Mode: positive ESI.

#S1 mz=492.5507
strong (>30%): 492.549 [C34H70N+ (precursor)]
medium (5-30%): 102.128 [C6H16N+]
Call: Composition C34H70N+; not identified further. Retention time: 565 s.

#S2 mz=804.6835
strong (>30%): 804.680 [C46H95NO7P+ (precursor)]
medium (5-30%): 689.643 [C45H85O4+] 184.073 [C5H15NO4P+]
weak (<5%): 414.276 [C22H41NO4P+] 605.548 413.269 619.559 663.627 [C43H83O4+] 746.623 744.621
Call: ether phosphatidylcholine; PC O-38:0; C46H94NO7P; [M+H]+. Retention time: 531 s.

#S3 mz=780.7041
strong (>30%): 780.703 [C48H94NO6+ (precursor)]
medium (5-30%): 509.456 [C32H61O4+] 535.471 [C34H63O4+] 521.458 [C33H61O4+] 507.440 [C32H59O4+] 745.618 523.471 [C33H63O4+] 537.488 [C34H65O4+]
weak (<5%): 495.433 481.431
Call: Lipid: TG 45:1 (C48H90O6, [M+NH4]+). Sum composition; the individual chains are not resolved. Retention time: 596 s.

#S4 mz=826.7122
strong (>30%): 808.700 [C49H94NO7+ loss of H2O] 826.709 [C49H96NO8+ (precursor)] 646.647 [C43H84NO2+]
medium (5-30%): 264.268 [C18H34N+] 628.639 [C43H82NO+] 664.654
Call: Ion C49H96NO8+, likely [M+H]+ of C49H95NO8; structure open. Retention time: 518 s.

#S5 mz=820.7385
strong (>30%): 549.487 [C35H65O4+] 547.471 [C35H63O4+] 820.737 [C51H98NO6+ (precursor)] 575.503 [C37H67O4+] 521.456 [C33H61O4+]
medium (5-30%): 577.519 [C37H69O4+] 523.472 [C33H63O4+] 803.713 [C51H95O6+ loss of NH3]
weak (<5%): 603.536 [C39H71O4+] 237.221 [C16H29O+]
Call: triacylglycerol; TG 48:2; C51H94O6; [M+NH4]+. Retention time: 605 s.

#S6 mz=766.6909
strong (>30%): 766.694 [C47H92NO6+ (precursor)] 521.458 [C33H61O4+] 493.426 [C31H57O4+] 495.442 [C31H59O4+]
medium (5-30%): 549.489 [C35H65O4+] 577.519 [C37H69O4+] 467.409 [C29H55O4+] 523.472 [C33H63O4+]
Call: Lipid: TG 44:1 (C47H88O6, [M+NH4]+). Sum composition; the individual chains are not resolved. Retention time: 586 s.

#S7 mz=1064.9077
strong (>30%): 1046.899 [C64H120NO9+ loss of H2O] 1064.905 [C64H122NO10+ (precursor)]
medium (5-30%): 620.599 [C40H78NO3+] 602.589 [C40H76NO2+]
weak (<5%): 628.603 264.268 638.608
Call: Ion C64H122NO10+, likely [M+H]+ of C64H121NO10; structure open. Class: Sphingolipids. Retention time: 584 s.
Ranked candidates for C64H121NO10 [M+H]+: 0.29 CCCCCCC=CCCCCCCCCCC(=O)OC1C(OCC(NC(=O)C(O)CCCCCCCCCCCCCCCCCCCC)C(O)C=CCCCCCCCCCCCCC)OC(CO)C(O)C1O; 0.71 none of these

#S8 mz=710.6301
strong (>30%): 710.629 [C43H84NO6+ (precursor)] 411.346 [C25H47O4+]
medium (5-30%): 577.517 [C37H69O4+] 409.329 [C25H45O4+] 437.362 [C27H49O4+] 605.546
weak (<5%): 692.698 265.250 439.391 693.584
Call: Level 3: TG 40:1 | C43H80O6 | [M+NH4]+. Retention time: 553 s.

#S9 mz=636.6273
strong (>30%): 618.619 [C41H80NO2+ loss of H2O] 264.268 [C18H34N+] 636.629 [C41H82NO3+ (precursor)]
medium (5-30%): 600.605 [C41H78NO+ loss of 2 H2O] 282.279 [C18H36NO+]
weak (<5%): 250.255 588.609
Call: ceramide; Cer 18:1;O2/23:0; C41H81NO3; [M+H]+. Double-bond positions are not determined. Retention time: 522 s.

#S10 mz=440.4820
strong (>30%): 440.484 [C29H62NO+ (precursor)]
medium (5-30%): 282.316 [C19H40N+] 300.327 [C19H42NO+] 286.311 [C18H40NO+] 384.421 [C25H54NO+ loss of C4H8] 352.397 338.378 [C23H48N+] 328.358 [C21H46NO+]
weak (<5%): 356.392 118.121
Call: Composition C29H62NO+; not identified further. Retention time: 588 s.

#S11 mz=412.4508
strong (>30%): 412.451 [C27H58NO+ (precursor)] 300.326 [C19H42NO+] 282.316 [C19H40N+]
medium (5-30%): 284.331 [C19H42N+] 283.323
weak (<5%): 368.423 [C25H54N+ loss of C2H4O]
Call: Ion C27H58NO+, likely [M]+ of C27H58NO; structure open. Class: Organonitrogen compounds. Retention time: 545 s.

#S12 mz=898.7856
strong (>30%): 898.785 [C57H104NO6+ (precursor)] 601.519 [C39H69O4+] 599.504 [C39H67O4+]
medium (5-30%): 881.761 [C57H101O6+ loss of NH3] 603.534 [C39H71O4+]
weak (<5%): 575.503 [C37H67O4+] 627.534 [C41H71O4+] 863.748 [C57H99O5+ loss of H2O + NH3] 625.515 [C41H69O4+]
Call: [M+NH4]+ of TG 54:5, C57H100O6 (rule-based lipid annotation). Retention time: 615 s.

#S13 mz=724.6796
strong (>30%): 689.645 [C45H85O4+ loss of H2O + NH3] 724.682 [C45H90NO5+ (precursor)] 425.399 [C27H53O3+] 339.289 [C21H39O3+]
medium (5-30%): 707.656 [C45H87O5+ loss of NH3]
Call: Level 3: DG 18:1_24:0 | C45H86O5 | [M+NH4]+. Chain lengths come from the fragments; sn-positions and double-bond positions are open. Retention time: 579 s.

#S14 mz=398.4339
strong (>30%): 398.435 [C26H56NO+ (precursor)] 328.357 [C21H46NO+ loss of C5H10] 300.327 [C19H42NO+ loss of C7H14]
medium (5-30%): 282.315 [C19H40N+] 310.347 [C21H44N+ loss of C5H12O] 272.296 [C17H38NO+]
weak (<5%): 244.257
Call: Composition C26H56NO+; not identified further. Retention time: 550 s.

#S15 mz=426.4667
strong (>30%): 426.466 [C28H60NO+ (precursor)] 338.378 [C23H48N+ loss of C5H12O] 356.389 [C23H50NO+ loss of C5H10]
medium (5-30%): 339.387 340.392 [C23H50N+ loss of C5H10O]
weak (<5%): 382.440 [C26H56N+ loss of C2H4O] 324.362
Call: Composition C28H60NO+; not identified further. Class: Organonitrogen compounds. Retention time: 565 s.

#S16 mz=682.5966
strong (>30%): 682.597 [C41H80NO6+ (precursor)] 409.332 [C25H45O4+] 577.518 [C37H69O4+] 383.317 [C23H43O4+]
medium (5-30%): 665.464
weak (<5%): 381.304 411.348 [C25H47O4+] 549.492 664.662 265.255
Call: [M+NH4]+ of TG 38:1, C41H76O6 (rule-based lipid annotation). Retention time: 530 s.

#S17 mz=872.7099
strong (>30%): 872.708 [C50H99NO8P+ (precursor)]
medium (5-30%): 184.072 [C9H12O4+•]
weak (<5%): 869.922 124.999 [C2H6O4P+] 608.463 [C32H67NO7P+] 687.627 [C45H83O4+] 184.961 86.097 689.641
Call: phosphatidylcholine; PC 42:1; C50H98NO8P; [M+H]+. Retention time: 531 s.

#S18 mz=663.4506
strong (>30%): 663.453 [C42H64O4P+ (precursor)] 607.389 [C38H56O4P+ loss of C4H8] 495.265 [C30H40O4P+] 551.327 [C34H48O4P+]
medium (5-30%): 439.205 [C26H32O4P+]
weak (<5%): 383.140 [C22H24O4P+] 645.635
Call: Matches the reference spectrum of Tris(2,4-di-tert-butylphenyl)phosphate. Formula C42H63O4P, ion [M+H]+, structure CC(C)(C)c1ccc(OP(=O)(Oc2ccc(C(C)(C)C)cc2C(C)(C)C)Oc2ccc(C(C)(C)C)cc2C(C)(C)C)c(C(C)(C)C)c1. Isomers are not excluded. Retention time: 525 s.

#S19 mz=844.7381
strong (>30%): 844.737 [C53H98NO6+ (precursor)] 573.487 [C37H65O4+] 547.472 [C35H63O4+]
medium (5-30%): 827.711 [C53H95O6+ loss of NH3] 545.456 [C35H61O4+] 601.517 [C39H69O4+]
weak (<5%): 599.502
Call: [M+NH4]+ of TG 50:4, C53H94O6 (rule-based lipid annotation). Sum composition; the individual chains are not resolved. Retention time: 594 s.

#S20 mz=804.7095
strong (>30%): 804.709 [C50H94NO6+ (precursor)] 689.646 413.265 414.270
medium (5-30%): 533.453 [C34H61O4+] 547.470 [C35H63O4+] 507.441 [C32H59O4+] 797.668 603.533 [C39H71O4+]
weak (<5%): 575.500 [C37H67O4+]
Call: Composition C50H94NO6+; not identified further. Retention time: 589 s.

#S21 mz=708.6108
strong (>30%): 409.331 [C25H45O4+] 603.536 [C39H71O4+] 575.504 [C37H67O4+] 435.349 [C27H47O4+] 59.063
medium (5-30%): 411.349 437.362 [C27H49O4+] 632.632 691.587 [C43H79O6+ loss of NH3]
weak (<5%): 650.633
Call: [M+NH4]+ of TG 40:2, C43H78O6 (rule-based lipid annotation). Sum composition; the individual chains are not resolved. Retention time: 532 s.

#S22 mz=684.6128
strong (>30%): 684.614 [C41H82NO6+ (precursor)] 411.348 [C25H47O4+] 551.502 [C35H67O4+]
medium (5-30%): 467.412 [C29H55O4+] 383.314 [C23H43O4+] 439.382
weak (<5%): 523.472 [C33H63O4+] 667.458
Call: triacylglycerol; TG 38:0; C41H78O6; [M+NH4]+. Retention time: 548 s.

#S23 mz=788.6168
strong (>30%): 788.621 [C44H87NO8P+ (precursor)]
medium (5-30%): 184.074 [C5H15NO4P+] 603.540 647.633 [C43H83O3+]
weak (<5%): 396.354 786.106 770.632 395.346
Call: [M+H]+ of PC 36:1, C44H86NO8P (rule-based lipid annotation). Only the total of carbons and double bonds is known. Retention time: 526 s.

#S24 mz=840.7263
strong (>30%): 822.718 [C50H96NO7+ loss of H2O] 840.726 [C50H98NO8+ (precursor)] 660.665 [C44H86NO2+]
medium (5-30%): 264.268 [C18H34N+] 642.654 [C44H84NO+] 678.673 [C44H88NO3+]
Call: Ion C50H98NO8+, likely [M+H]+ of C50H97NO8; structure open. Class: Sphingolipids. Retention time: 528 s.

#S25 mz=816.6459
strong (>30%): 675.629 [C44H83O4+]
medium (5-30%): 184.073 [C5H15NO4P+]
weak (<5%): 185.077
Call: Formula only (level 4): ion C46H91NO8P+; adduct uncertain. Retention time: 520 s.

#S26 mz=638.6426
strong (>30%): 638.644 [C41H84NO3+ (precursor)] 620.635 [C41H82NO2+ loss of H2O]
medium (5-30%): 323.332 [C22H43O+] 281.284 [C19H37O+] 282.315 [C19H40N+] 263.271
weak (<5%): 578.592 550.592 [C37H76NO+ loss of C4H8O2] 522.601 621.632
Call: Ion C41H84NO3+, likely [M+H]+ of C41H83NO3; structure open. Retention time: 611 s.

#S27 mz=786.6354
strong (>30%): 786.636 [C45H89NO7P+ (precursor)] 395.352 [C25H47O3+]
medium (5-30%): 392.293 645.617 [C43H81O3+]
weak (<5%): 397.368 [C25H49O3+] 339.291 [C21H39O3+] 518.360 [C27H53NO6P+] 448.358 390.274 [C20H41NO4P+] 367.322 [C23H43O3+]
Call: Ion C45H89NO7P+, likely [M+H]+ of C45H88NO7P; structure open. Class: Glycerophospholipids. Retention time: 520 s.

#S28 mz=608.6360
strong (>30%): 608.634 [C40H82NO2+ (precursor)]
medium (5-30%): 590.622 [C40H80NO+ loss of H2O] 268.299 [C18H38N+] 550.591 [C37H76NO+ loss of C3H6O]
weak (<5%): 591.599 340.359 [C22H46NO+] 521.545 286.311 [C18H40NO+] 573.599 [C40H77O+ loss of H2O + NH3] 591.363
Call: Ion C40H82NO2+, likely [M+H]+ of C40H81NO2; structure open. Class: Fatty Acyls. Retention time: 538 s.
Ranked candidates for C40H81NO2 [M+H]+: 0.30 N-[(2S,3R)-3-hydroxyoctadecan-2-yl]docosanamide, CCCCCCCCCCCCCCCCCCCCCC(=O)NC(C)C(O)CCCCCCCCCCCCCCC; 0.05 CCCCCCCCCCCCCCCCCCCCCC(=O)NC(CO)CCCCCCCCCCCCCCCC (in silico); 0.65 none of these

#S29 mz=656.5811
strong (>30%): 656.576 [C39H78NO6+ (precursor)]
medium (5-30%): 439.378 [C27H51O4+] 383.315 [C23H43O4+] 411.344 [C25H47O4+] 523.473 [C33H63O4+] 495.440 [C31H59O4+]
weak (<5%): 467.402 591.371 309.048 467.423
Call: Level 3: TG 36:0 | C39H74O6 | [M+NH4]+. Only the total of carbons and double bonds is known. Retention time: 522 s.

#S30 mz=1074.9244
strong (>30%): 1074.924 [C66H124NO9+ (precursor)] 1056.917 [C66H122NO8+ loss of H2O]
medium (5-30%): 630.618 [C42H80NO2+]
weak (<5%): 264.268 [C18H34N+] 612.608 [C42H78NO+] 427.304 648.634
Call: Ion C66H124NO9+, likely [M+H]+ of C66H123NO9; structure open. Class: Sphingolipids. Retention time: 595 s.
Ranked candidates for C66H123NO9 [M+H]+: 0.17 CCCCCCC=CCCCCCCCCCC(=O)OC1C(OCC(NC(=O)CCCCCCCCCCCCCC=CCCCCCCCC)C(O)C=CCCCCCCCCCCCCC)OC(CO)C(O)C1O (in silico); 0.83 none of these

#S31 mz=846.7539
strong (>30%): 575.502 [C37H67O4+] 846.754 [C53H100NO6+ (precursor)] 547.471 [C35H63O4+] 573.488 [C37H65O4+] 549.488 [C35H65O4+]
medium (5-30%): 829.729 [C53H97O6+ loss of NH3] 601.519 [C39H69O4+] 603.534 [C39H71O4+]
weak (<5%): 237.221 844.047
Call: Level 3: TG 50:3 | C53H96O6 | [M+NH4]+. Sum composition; the individual chains are not resolved. Retention time: 606 s.

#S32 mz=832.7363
strong (>30%): 832.738 [C52H98NO6+ (precursor)]
medium (5-30%): 561.484 [C36H65O4+] 577.516 [C37H69O4+] 535.471 [C34H63O4+] 547.472 [C35H63O4+] 533.454 [C34H61O4+] 573.490 [C37H65O4+] 559.473 [C36H63O4+]
weak (<5%): 508.584 [C35H74N+] 575.495
Call: Composition C52H98NO6+; not identified further. Class: Glycerolipids. Retention time: 601 s.

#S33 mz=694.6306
strong (>30%): 579.533 [C37H71O4+] 659.594 [C43H79O4+ loss of H2O + NH3] 694.637 [C43H84NO5+ (precursor)]
medium (5-30%): 395.352 [C25H47O3+] 339.288 [C21H39O3+] 677.607 [C43H81O5+ loss of NH3] 341.308 393.336 [C25H45O3+]
Call: [M+NH4]+ of DG 18:1_22:1, C43H80O5 (rule-based lipid annotation). Chain lengths come from the fragments; sn-positions and double-bond positions are open. Retention time: 536 s.

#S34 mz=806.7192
strong (>30%): 806.724 [C50H96NO6+ (precursor)] 535.473 [C34H63O4+]
medium (5-30%): 547.474 [C35H63O4+] 561.485 [C36H65O4+] 521.460 507.447 549.487 [C35H65O4+] 533.456 [C34H61O4+]
weak (<5%): 563.499 575.503 [C37H67O4+]
Call: Lipid: TG 47:2 (C50H92O6, [M+NH4]+). Only the total of carbons and double bonds is known. Retention time: 597 s.

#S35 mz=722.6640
strong (>30%): 687.624 [C45H83O4+ loss of H2O + NH3] 722.658 [C45H88NO5+ (precursor)] 423.383 [C27H51O3+] 339.288 [C21H39O3+]
medium (5-30%): 705.637 [C45H85O5+ loss of NH3]
weak (<5%): 607.555
Call: [M+NH4]+ of DG 18:1_24:1, C45H84O5 (rule-based lipid annotation). Retention time: 558 s.

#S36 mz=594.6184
strong (>30%): 594.620 [C39H80NO2+ (precursor)]
medium (5-30%): 548.616 [C38H78N+ loss of CH2O2] 576.611 [C39H78NO+ loss of H2O]
weak (<5%): 338.379 [C23H48N+] 310.344 282.314 [C19H40N+] 356.379 298.309 [C19H40NO+] 476.207 240.269 [C16H34N+]
Call: Ion C39H80NO2+, likely [M+H]+ of C39H79NO2; structure open. Class: Carboxylic acids and derivatives. Retention time: 588 s.

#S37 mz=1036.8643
strong (>30%): 1018.864 [C62H116NO9+ loss of H2O] 1036.875 [C62H118NO10+ (precursor)]
medium (5-30%): 574.555 [C38H72NO2+] 592.565 [C38H74NO3+]
weak (<5%): 264.268
Call: Ion C62H118NO10+, likely [M+H]+ of C62H117NO10; structure open. Class: Sphingolipids. Retention time: 569 s.
Ranked candidates for C62H117NO10 [M+H]+: 0.30 CCCCCCC=CCCCCCCCCCC(=O)OC1C(OCC(NC(=O)C(O)CCCCCCCCCCCCCCCCCC)C(O)C=CCCCCCCCCCCCCC)OC(CO)C(O)C1O; 0.05 CCCCCCC=CCCCCCCCCCC(=O)OC1C(OCC(NC(=O)C(O)CCCCCCCCCCCCCCCCCCCC)C(O)C=CCCCCCCCCCCC)OC(CO)C(O)C1O; 0.65 none of these

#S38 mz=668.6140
strong (>30%): 633.582 [C41H77O4+ loss of H2O + NH3] 668.620 [C41H82NO5+ (precursor)] 369.336 [C23H45O3+] 339.289 [C21H39O3+]
medium (5-30%): 367.322 [C23H43O3+] 341.306 [C21H41O3+] 651.592 [C41H79O5+ loss of NH3]
weak (<5%): 395.354 [C25H47O3+] 313.275
Call: Fragments are those of a diacylglycerol. Mass fits DG 38:1, C41H78O5, as [M+NH4]+. Retention time: 532 s.

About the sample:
Source: Mus musculus
Material: dorsal root ganglia
Strain: C57BL/6
Time: 24 weeks of age
Treatment: control diet
Project: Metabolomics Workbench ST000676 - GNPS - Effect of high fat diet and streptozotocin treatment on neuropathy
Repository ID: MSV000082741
